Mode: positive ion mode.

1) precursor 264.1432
strong (>30%): 200.1266 [C10H18NO3+ (loss of CH2O2 + H2O)]
medium (5-30%): 86.0942 87.0312 114.0536 [C5H8NO2+] 128.1060 [C7H14NO+] 131.0560 132.1011 [C6H14NO2+] 144.0657 [C6H10NO3+] 182.1171 [C10H16NO2+ (loss of CH6O4)] 201.1322 218.1345 228.1215 [C11H18NO4+ (loss of 2 H2O)] 246.1337 [C11H20NO5+ (loss of H2O)]
weak (<5%): 126.0521
Assignment: C11H22NO6+; most likely C11H21NO6 as [M+H]+. No structure assigned. (p = 0.97). Observed at 23 s.
Ranked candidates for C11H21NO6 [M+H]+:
0.19 CC(C)CC(NCC(=O)C(O)C(O)CO)C(=O)O
0.16 CC(C)CC(NCC1(O)OCC(O)C1O)C(=O)O (in silico)
0.65 something else

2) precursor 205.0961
strong (>30%): 118.0642 [C8H8N+ (loss of C3H5NO2)] 143.0720 144.0787 [C10H10N+ (loss of CH3NO2)] 146.0587 [C9H8NO+ (loss of C2H5NO)]
medium (5-30%): 91.0541 [C7H7+] 115.0524 [C9H7+ (loss of C2H6N2O2)] 117.0569 130.0627 132.0795 [C9H10N+ (loss of C2H3NO2)] 142.0634 [C10H8N+ (loss of CH5NO2)] 147.0618 159.0898 [C10H11N2+ tryptophan immonium] 170.0584 [C11H8NO+ (loss of H2O + NH3)] 188.0703 [C11H10NO2+ (loss of NH3)]
Assignment: Putatively Tryptophan (C11H12N2O2, [M+H]+): NC(Cc1c[nH]c2ccccc12)C(=O)O. Compound class: Organoheterocyclic compounds > Indoles and derivatives. Observed at 51 s.

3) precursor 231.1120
strong (>30%): 143.0716 158.0960 [C11H12N+ (loss of C2H3NO2)]
medium (5-30%): 130.0636 [C9H8N+ indolylmethyl (quinolinium)] 142.0651 [C10H8N+ (loss of C3H7NO2)] 144.0776 154.0647 [C11H8N+ (loss of C2H7NO2)] 156.0775 157.0860 159.0987 168.0809 [C12H10N+ (loss of CH5NO2)] 169.0839 170.0892
Assignment: Neutral formula C13H14N2O2 ([M+H]+); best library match Tetrahydroharman-3-carboxylic acid, SMILES CC1NC(C(=O)O)Cc2c1[nH]c1ccccc21. Belongs to Alkaloids and derivatives / Harmala alkaloids. Observed at 110 s.

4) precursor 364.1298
strong (>30%): 346.1193 [C17H17FN3O4+ (loss of H2O)] 364.1288 [precursor]
medium (5-30%): 205.0407 [C10H6FN2O2+] 217.0395 218.0458 306.1234 [C15H17FN3O3+ (loss of C2H2O2)] 326.1138 344.1215 [C17H18N3O5+ (loss of HF)] 347.1238
weak (<5%): 268.0486 [C14H7FN3O2+ (loss of C3H12O3)] 271.0839 [C15H12FN2O2+ (loss of C2H7NO3)] 282.1210
Assignment: C17H19FN3O5+; most likely C17H18FN3O5 as [M+H]+. No structure assigned. (p = 0.99). Observed at 171 s.

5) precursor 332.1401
strong (>30%): 231.0555 [C12H8FN2O2+] 245.1075 288.1500 [C16H19FN3O+ (loss of CO2)] 314.1293 [C17H17FN3O2+ (loss of H2O)] 332.1398 [precursor]
medium (5-30%): 191.0604 [C10H8FN2O+] 203.0608 [C11H8FN2O+] 204.0681 205.0756 231.0919 246.1103 268.1434 289.1529 315.1327
Assignment: C17H19FN3O3+; most likely C17H18FN3O3 as [M+H]+. No structure assigned. Likely class: Quinolines and derivatives. (p = 1.00). Observed at 174 s.

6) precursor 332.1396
strong (>30%): 231.0555 [C12H8FN2O2+] 314.1296 [C17H17FN3O2+ (loss of H2O)] 332.1395 [precursor]
medium (5-30%): 232.0560 245.1069 288.1493 [C16H19FN3O+ (loss of CO2)] 315.1323
weak (<5%): 253.0821 312.1294 [C17H18N3O3+ (loss of HF)]
Assignment: Ion formula C17H19FN3O3+; adduct and structure open. (p = 1.00). Observed at 205 s.

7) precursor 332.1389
strong (>30%): 217.0394 [C11H6FN2O2+] 231.0546 [C12H8FN2O2+] 314.1276 [C17H17FN3O2+ (loss of H2O)] 316.1078 [C16H15FN3O3+ (loss of CH4)] 332.1398 [precursor]
medium (5-30%): 230.0476 232.0581 245.0726 245.1067 288.1524 315.1369 317.1129
weak (<5%): 249.0660 [C12H10FN2O3+ (loss of C5H9N)]
Assignment: C17H19FN3O3+; most likely C17H18FN3O3 as [M+H]+. No structure assigned. Likely class: Quinolines and derivatives. (p = 1.00). Observed at 208 s.

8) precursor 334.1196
strong (>30%): 217.0394 316.1078 [C16H15FN3O3+ (loss of H2O)] 334.1178 [precursor]
medium (5-30%): 230.0484 231.0538 232.0581 245.0683 245.1077 [C14H14FN2O+ (loss of C2H3NO3)] 314.1271 315.1296 317.1122 332.1401
weak (<5%): 288.1494
Assignment: C16H17FN3O4+; most likely C16H16FN3O4 as [M+H]+. No structure assigned. Likely class: Quinolines and derivatives. (p = 0.98). Observed at 212 s.
Ranked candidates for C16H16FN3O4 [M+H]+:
0.17 O=CNCCNc1cc2c(cc1F)c(=O)c(C(=O)O)cn2C1CC1 (in silico)
0.08 CC1COc2c(N3CC(N)C3)c(F)cc3c(=O)c(C(=O)O)cn1c23
0.75 something else

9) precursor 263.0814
strong (>30%): 204.0317 245.0709 [C13H10FN2O2+ (loss of H2O)] 263.0815 [precursor]
medium (5-30%): 177.0814 [C10H10FN2+ (loss of C3H2O3)] 189.0802 [C11H10FN2+ (loss of C2H2O3)] 205.0372 217.0757 [C12H10FN2O+ (loss of CH2O2)] 246.0737
weak (<5%): 222.0412
Assignment: C13H12FN2O3+; most likely C13H11FN2O3 as [M+H]+. No structure assigned. Likely class: Quinolines and derivatives. (p = 1.00). Observed at 213 s.
Ranked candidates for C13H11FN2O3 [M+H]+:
0.38 Nc1cc2c(cc1F)c(=O)c(C(=O)O)cn2C1CC1
0.62 something else

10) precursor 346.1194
strong (>30%): 217.0392 287.0686 [C16H12FO4+ (loss of CH5N3)] 328.1077 [C17H15FN3O3+ (loss of H2O)] 346.1194 [precursor]
medium (5-30%): 216.0313 218.0418 231.0526 258.0662 286.0608 [C14H9FN3O3+ (loss of C3H8O)] 288.0732 329.1134
weak (<5%): 235.0499
Assignment: Ion formula C17H17FN3O4+; adduct and structure open. Likely class: Quinolines and derivatives. (p = 0.96). Observed at 220 s.

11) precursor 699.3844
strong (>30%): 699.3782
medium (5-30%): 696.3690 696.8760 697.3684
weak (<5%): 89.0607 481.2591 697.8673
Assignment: Unknown. Observed at 235 s.

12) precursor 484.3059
strong (>30%): 466.2948 [C29H40NO4+ (loss of H2O)] 484.3060 [precursor]
medium (5-30%): 448.2838 [C29H38NO3+ (loss of 2 H2O)] 467.2980
weak (<5%): 449.2891
Assignment: C29H42NO5+; most likely C29H41NO5 as [M+H]+. No structure assigned. (p = 0.91). Observed at 261 s.
Ranked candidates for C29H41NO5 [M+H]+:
0.13 CC1CC(=O)C2CC(=O)C3C(C)(CC45OC(=O)CC3(C)C4(C)CCC34CC(C)CC(CN35)O4)C2C1 (in silico)
0.06 C=C1CC2C(CC(=O)C3C2(C)CC24OC(=O)CC3(C)C2(C)CCC23CC(C)CC(CN24)O3)CC1O
0.81 something else

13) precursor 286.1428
strong (>30%): 135.0431 [C8H7O2+] 171.0423 [C11H7O2+] 201.0530 [C12H9O3+ (loss of C5H11N)]
medium (5-30%): 112.0752 [C6H10NO+] 115.0526 [C9H7+] 131.0465 143.0477 [C10H7O+] 173.0576 [C11H9O2+] 202.0556 286.1425 [precursor]
weak (<5%): 159.0418 [C10H7O2+]
Assignment: [M+H]+, C17H19NO3, O=C(C=CC=Cc1ccc2c(c1)OCO2)N1CCCCC1, Piperine [level 2]. Class: Alkaloids and derivatives. Observed at 331 s.

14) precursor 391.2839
strong (>30%): 145.1001 [C11H13+] 309.2566 [C23H33+ (loss of CH6O4)] 355.2624 [C24H35O2+ (loss of 2 H2O)]
medium (5-30%): 147.1152 [C11H15+] 149.1313 [C11H17+] 159.1159 [C12H15+] 199.1470 [C15H19+] 201.1626 [C15H21+] 213.1629 [C16H21+] 215.1785 [C16H23+] 227.1782 [C17H23+] 310.2605 337.2512 [C24H33O+ (loss of 3 H2O)] 356.2657
Assignment: 12-Ketolithocholic acid, C24H38O4, [M+H]+, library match (level 2). SMILES CC(CCC(=O)O)C1CCC2C3CCC4CC(O)CCC4(C)C3CC(=O)C12C. Observed at 337 s.

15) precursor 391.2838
strong (>30%): 145.1000 [C11H13+] 309.2567 [C23H33+ (loss of CH6O4)] 355.2627 [C24H35O2+ (loss of 2 H2O)]
medium (5-30%): 147.1155 [C11H15+] 149.1313 [C11H17+] 159.1153 [C12H15+] 199.1470 [C15H19+] 201.1624 [C15H21+] 213.1626 [C16H21+] 215.1780 [C16H23+] 227.1789 [C17H23+] 310.2599 337.2520 [C24H33O+ (loss of 3 H2O)] 356.2666
Assignment: 12-Ketolithocholic acid, C24H38O4, [M+H]+, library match (level 2). SMILES CC(CCC(=O)O)C1CCC2C3CCC4CC(O)CCC4(C)C3CC(=O)C12C. Observed at 339 s.

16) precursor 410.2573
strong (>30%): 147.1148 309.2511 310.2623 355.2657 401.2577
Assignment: Unassigned. Observed at 341 s.

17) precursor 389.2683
strong (>30%): 145.0993 [C11H13+] 147.1155 [C11H15+] 199.1469 [C15H19+] 213.1638 [C16H21+] 309.2563 [C23H33+ (loss of CH4O4)] 325.2521 [C23H33O+ (loss of CH2O2 + H2O)] 355.2630
medium (5-30%): 185.1302 [C14H17+] 215.1773 [C16H23+] 307.2400 [C23H31+ (loss of CH6O4)] 335.2354 [C24H31O+ (loss of 3 H2O)] 337.2495 353.2476 [C24H33O2+ (loss of 2 H2O)] 371.2549 [C24H35O3+ (loss of H2O)]
Assignment: Ion formula C24H37O4+; adduct and structure open. Likely class: Steroids and steroid derivatives. (p = 1.00). Observed at 344 s.

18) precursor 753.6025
strong (>30%): 359.2932 [C24H39O2+] 360.2972
medium (5-30%): 95.0847 [C7H11+] 135.1171 [C10H15+] 149.1298 163.1479 [C12H19+] 181.1228 195.1377 [C12H19O2+] 223.1680 [C14H23O2+] 249.1837 [C16H25O2+] 263.2011 323.2712 [C24H35+] 341.2853 361.3021
Assignment: Ion formula C48H81O6+; adduct and structure open. Likely class: Steroids and steroid derivatives. (p = 1.00). Observed at 416 s.

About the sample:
Source: Homo sapiens
Instrument: impact
Treatment: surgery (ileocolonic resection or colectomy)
Material: feces
Clinical group: ulcerative colitis
Data set: SEED Grants - IBD Fecal
Tags: GNPS, IBD, Fecal, Metabolomics
